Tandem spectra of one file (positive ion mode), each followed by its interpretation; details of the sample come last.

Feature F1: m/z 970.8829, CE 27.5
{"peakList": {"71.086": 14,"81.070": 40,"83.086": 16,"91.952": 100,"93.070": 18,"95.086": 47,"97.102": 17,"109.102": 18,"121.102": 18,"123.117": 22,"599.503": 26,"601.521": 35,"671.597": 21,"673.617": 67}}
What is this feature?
[M+NH4]+ of TG 59:4, C62H112O6 (rule-based lipid annotation). tR 1296 s.
Peaks: 71.086 = C5H11+; 81.070 = C6H9+; 83.086 = C6H11+; 93.070 = C7H9+; 95.086 = C7H11+; 97.102 = C7H13+; 109.102 = C8H13+; 121.102 = C9H13+; 123.117 = C9H15+; 599.503 = C39H67O4+; 601.521 = C39H69O4+; 671.597 = C44H79O4+; 673.617 = C44H81O4+

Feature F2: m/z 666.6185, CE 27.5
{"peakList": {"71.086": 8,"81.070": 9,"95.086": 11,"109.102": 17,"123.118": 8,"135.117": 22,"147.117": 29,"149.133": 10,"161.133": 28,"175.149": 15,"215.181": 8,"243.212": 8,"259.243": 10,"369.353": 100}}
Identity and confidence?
CE 18:2, C45H76O2, [M+NH4]+; cholesteryl ester by its class-specific fragments. Double-bond position and branching are not determined. tR 1298 s.
Peaks: 71.086 = C5H11+; 81.070 = C6H9+; 95.086 = C7H11+; 109.102 = C8H13+; 123.118 = C9H15+; 135.117 = C10H15+; 147.117 = C11H15+; 149.133 = C11H17+; 161.133 = C12H17+; 175.149 = C13H19+; 215.181 = C16H23+; 243.212 = C18H27+; 259.243 = C19H31+; 369.353 = C27H45+

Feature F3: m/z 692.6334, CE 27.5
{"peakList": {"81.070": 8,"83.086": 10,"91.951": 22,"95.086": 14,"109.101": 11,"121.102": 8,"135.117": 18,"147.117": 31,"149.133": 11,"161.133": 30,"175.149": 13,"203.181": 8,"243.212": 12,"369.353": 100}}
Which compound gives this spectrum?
Level 3: CE 20:3 | C47H78O2 | [M+NH4]+. tR 1298 s.
Peaks: 81.070 = C6H9+; 83.086 = C6H11+; 95.086 = C7H11+; 109.101 = C8H13+; 121.102 = C9H13+; 135.117 = C10H15+; 147.117 = C11H15+; 149.133 = C11H17+; 161.133 = C12H17+; 175.149 = C13H19+; 203.181 = C15H23+; 243.212 = C18H27+; 369.353 = C27H45+

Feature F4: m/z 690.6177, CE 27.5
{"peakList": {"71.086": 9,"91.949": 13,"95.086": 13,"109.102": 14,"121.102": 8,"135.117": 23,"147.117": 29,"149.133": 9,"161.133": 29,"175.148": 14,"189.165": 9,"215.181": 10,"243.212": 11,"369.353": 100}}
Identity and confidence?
CE 20:4, C47H76O2, [M+NH4]+; cholesteryl ester by its class-specific fragments. Double-bond position and branching are not determined. tR 1299 s.
Peaks: 71.086 = C5H11+; 95.086 = C7H11+; 109.102 = C8H13+; 121.102 = C9H13+; 135.117 = C10H15+; 147.117 = C11H15+; 149.133 = C11H17+; 161.133 = C12H17+; 175.148 = C13H19+; 189.165 = C14H21+; 215.181 = C16H23+; 243.212 = C18H27+; 369.353 = C27H45+

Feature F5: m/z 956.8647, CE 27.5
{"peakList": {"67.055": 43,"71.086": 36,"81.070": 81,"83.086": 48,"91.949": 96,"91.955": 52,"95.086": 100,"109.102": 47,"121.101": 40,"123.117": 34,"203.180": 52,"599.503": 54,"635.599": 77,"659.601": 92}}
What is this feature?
[M+NH4]+ of TG 58:4, C61H110O6 (rule-based lipid annotation). tR 1299 s.
Peaks: 67.055 = C5H7+; 71.086 = C5H11+; 81.070 = C6H9+; 83.086 = C6H11+; 95.086 = C7H11+; 109.102 = C8H13+; 121.101 = C9H13+; 123.117 = C9H15+; 203.180 = C15H23+; 599.503 = C39H67O4+; 635.599 = C41H79O4+; 659.601 = C43H79O4+

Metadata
Sample origin: Mus musculus
Mass spectrometer: Thermo Q Exactive Orbitrap
Material: blood plasma
Medium: control diet
Treatment: dimethyl fumarate
Sample metadata: sample source: Plasma; diet: ctrl
Title: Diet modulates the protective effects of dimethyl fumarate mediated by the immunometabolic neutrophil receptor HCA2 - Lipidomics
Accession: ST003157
